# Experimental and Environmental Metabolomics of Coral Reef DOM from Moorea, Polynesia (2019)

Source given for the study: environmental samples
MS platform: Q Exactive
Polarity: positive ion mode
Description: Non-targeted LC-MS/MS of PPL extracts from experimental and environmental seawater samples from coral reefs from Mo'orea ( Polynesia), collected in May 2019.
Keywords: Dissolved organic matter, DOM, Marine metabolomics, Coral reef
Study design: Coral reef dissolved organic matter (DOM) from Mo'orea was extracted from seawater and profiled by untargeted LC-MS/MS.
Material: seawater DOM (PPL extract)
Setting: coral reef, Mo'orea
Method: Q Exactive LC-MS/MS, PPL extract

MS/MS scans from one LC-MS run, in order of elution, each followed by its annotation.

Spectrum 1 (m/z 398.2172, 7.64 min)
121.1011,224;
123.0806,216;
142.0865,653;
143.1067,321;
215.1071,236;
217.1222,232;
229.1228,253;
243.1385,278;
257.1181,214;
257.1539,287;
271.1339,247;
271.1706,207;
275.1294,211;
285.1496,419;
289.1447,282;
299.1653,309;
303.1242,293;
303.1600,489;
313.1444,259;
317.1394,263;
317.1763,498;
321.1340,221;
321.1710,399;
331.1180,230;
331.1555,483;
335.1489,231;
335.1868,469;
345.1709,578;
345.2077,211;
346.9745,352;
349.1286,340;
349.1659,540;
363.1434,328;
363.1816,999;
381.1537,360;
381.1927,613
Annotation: Composition C20H32NO7+; not identified further. Estimated probability 1.00.
Annotated peaks: 121.1011: C9H13+; 123.0806: C8H11O+; 143.1067: C8H15O2+; 215.1071: C14H15O2+; 217.1222: C14H17O2+; 257.1539: C17H21O2+; 271.1339: C17H19O3+; 285.1496: C18H21O3+; 289.1447: C17H21O4+; 299.1653: C19H23O3+ loss of CH9NO4; 303.1600: C18H23O4+ loss of C2H9NO3; 313.1444: C19H21O4+ loss of CH11NO3; 317.1394: C18H21O5+ loss of C2H11NO2; 321.1340: C17H21O6+ loss of C3H11NO; 321.1710: C18H25O5+ loss of C2H7NO2; 331.1555: C19H23O5+ loss of CH9NO2; 335.1489: C18H23O6+ loss of C2H9NO; 345.1709: C20H25O5+ loss of 2 H2O + NH3; 349.1659: C19H25O6+ loss of CH7NO; 363.1816: C20H27O6+ loss of H2O + NH3

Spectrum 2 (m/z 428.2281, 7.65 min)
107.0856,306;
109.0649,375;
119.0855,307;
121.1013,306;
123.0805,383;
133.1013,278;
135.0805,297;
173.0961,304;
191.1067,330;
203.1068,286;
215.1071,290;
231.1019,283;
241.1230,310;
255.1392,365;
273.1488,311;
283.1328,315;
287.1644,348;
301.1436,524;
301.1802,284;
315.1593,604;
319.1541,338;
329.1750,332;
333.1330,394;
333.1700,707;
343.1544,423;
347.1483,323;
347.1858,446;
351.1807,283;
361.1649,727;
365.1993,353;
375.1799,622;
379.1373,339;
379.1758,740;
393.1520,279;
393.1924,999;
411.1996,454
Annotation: Likely formula C21H30O8 ([M+NH4]+, ion C21H34NO8+). Estimated probability 0.94.
Annotated peaks: 107.0856: C8H11+; 109.0649: C7H9O+; 119.0855: C9H11+; 121.1013: C9H13+; 123.0805: C8H11O+; 133.1013: C10H13+; 135.0805: C9H11O+; 173.0961: C12H13O+; 191.1067: C12H15O2+; 203.1068: C13H15O2+; 215.1071: C14H15O2+; 231.1019: C14H15O3+; 283.1328: C18H19O3+; 287.1644: C18H23O3+; 301.1436: C18H21O4+; 301.1802: C19H25O3+; 315.1593: C19H23O4+; 319.1541: C18H23O5+; 329.1750: C20H25O4+ loss of CH9NO4; 333.1330: C18H21O6+ loss of C3H13NO2; 333.1700: C19H25O5+ loss of C2H9NO3; 343.1544: C20H23O5+ loss of CH11NO3; 347.1483: C19H23O6+ loss of C2H11NO2; 347.1858: C20H27O5+ loss of CH7NO3; 351.1807: C19H27O6+ loss of C2H7NO2; 361.1649: C20H25O6+ loss of CH9NO2; 375.1799: C21H27O6+ loss of 2 H2O + NH3; 379.1758: C20H27O7+ loss of CH7NO; 393.1924: C21H29O7+ loss of H2O + NH3

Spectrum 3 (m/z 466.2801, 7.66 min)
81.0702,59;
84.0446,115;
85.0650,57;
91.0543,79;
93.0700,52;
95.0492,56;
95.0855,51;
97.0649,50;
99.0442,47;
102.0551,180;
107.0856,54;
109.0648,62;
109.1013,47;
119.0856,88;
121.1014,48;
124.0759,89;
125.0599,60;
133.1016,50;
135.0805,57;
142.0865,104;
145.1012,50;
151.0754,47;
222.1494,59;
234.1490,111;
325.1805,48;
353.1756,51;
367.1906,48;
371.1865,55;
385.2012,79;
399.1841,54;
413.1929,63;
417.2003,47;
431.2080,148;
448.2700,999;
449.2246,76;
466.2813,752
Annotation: Composition C25H40NO7+; not identified further. Estimated probability 1.00.
Annotated peaks: 81.0702: C6H9+; 84.0446: C4H6NO+; 85.0650: C5H9O+; 91.0543: C7H7+; 93.0700: C7H9+; 95.0492: C6H7O+; 95.0855: C7H11+; 97.0649: C6H9O+; 99.0442: C5H7O2+; 102.0551: C4H8NO2+; 107.0856: C8H11+; 109.0648: C7H9O+; 109.1013: C8H13+; 119.0856: C9H11+; 121.1014: C9H13+; 124.0759: C7H10NO+; 125.0599: C7H9O2+; 133.1016: C10H13+; 135.0805: C9H11O+; 142.0865: C7H12NO2+; 145.1012: C11H13+; 151.0754: C9H11O2+; 222.1494: C13H20NO2+; 234.1490: C14H20NO2+; 353.1756: C22H25O4+; 367.1906: C23H27O4+ loss of C2H13NO3; 371.1865: C22H27O5+ loss of C3H13NO2; 385.2012: C23H29O5+ loss of C2H11NO2; 448.2700: C25H38NO6+ loss of H2O; 466.2813: C25H40NO7+ (precursor)

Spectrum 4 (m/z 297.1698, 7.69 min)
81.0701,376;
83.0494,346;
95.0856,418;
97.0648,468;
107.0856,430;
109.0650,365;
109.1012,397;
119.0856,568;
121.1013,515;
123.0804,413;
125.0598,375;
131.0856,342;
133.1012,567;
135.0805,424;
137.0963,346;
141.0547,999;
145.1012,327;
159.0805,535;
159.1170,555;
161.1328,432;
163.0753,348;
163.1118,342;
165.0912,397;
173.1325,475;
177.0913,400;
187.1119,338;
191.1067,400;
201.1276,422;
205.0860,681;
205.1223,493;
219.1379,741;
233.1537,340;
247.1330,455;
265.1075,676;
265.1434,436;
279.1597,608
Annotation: Composition C16H25O5+; not identified further. Estimated probability 0.91.
Annotated peaks: 81.0701: C6H9+; 83.0494: C5H7O+; 95.0856: C7H11+; 97.0648: C6H9O+; 107.0856: C8H11+; 109.0650: C7H9O+; 109.1012: C8H13+; 119.0856: C9H11+; 121.1013: C9H13+; 123.0804: C8H11O+; 125.0598: C7H9O2+; 131.0856: C10H11+; 133.1012: C10H13+; 135.0805: C9H11O+; 137.0963: C9H13O+; 141.0547: C7H9O3+; 145.1012: C11H13+; 159.0805: C11H11O+; 159.1170: C12H15+; 161.1328: C12H17+; 163.0753: C10H11O2+; 163.1118: C11H15O+; 165.0912: C10H13O2+; 173.1325: C13H17+; 177.0913: C11H13O2+; 187.1119: C13H15O+; 191.1067: C12H15O2+; 201.1276: C14H17O+ loss of C2H8O4; 205.1223: C13H17O2+ loss of C3H8O3; 219.1379: C14H19O2+ loss of C2H6O3; 233.1537: C15H21O2+ loss of CH2O2 + H2O; 247.1330: C15H19O3+ loss of CH6O2; 265.1434: C15H21O4+ loss of CH4O; 279.1597: C16H23O4+ loss of H2O

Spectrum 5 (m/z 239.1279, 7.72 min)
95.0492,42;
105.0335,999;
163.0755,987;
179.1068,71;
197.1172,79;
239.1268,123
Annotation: Likely formula C13H18O4 ([M+H]+, ion C13H19O4+). Estimated probability 0.96.
Annotated peaks: 95.0492: C6H7O+; 105.0335: C7H5O+; 163.0755: C10H11O2+ loss of C3H8O2; 179.1068: C11H15O2+ loss of C2H4O2; 197.1172: C11H17O3+ loss of C2H2O; 239.1268: C13H19O4+ (precursor)
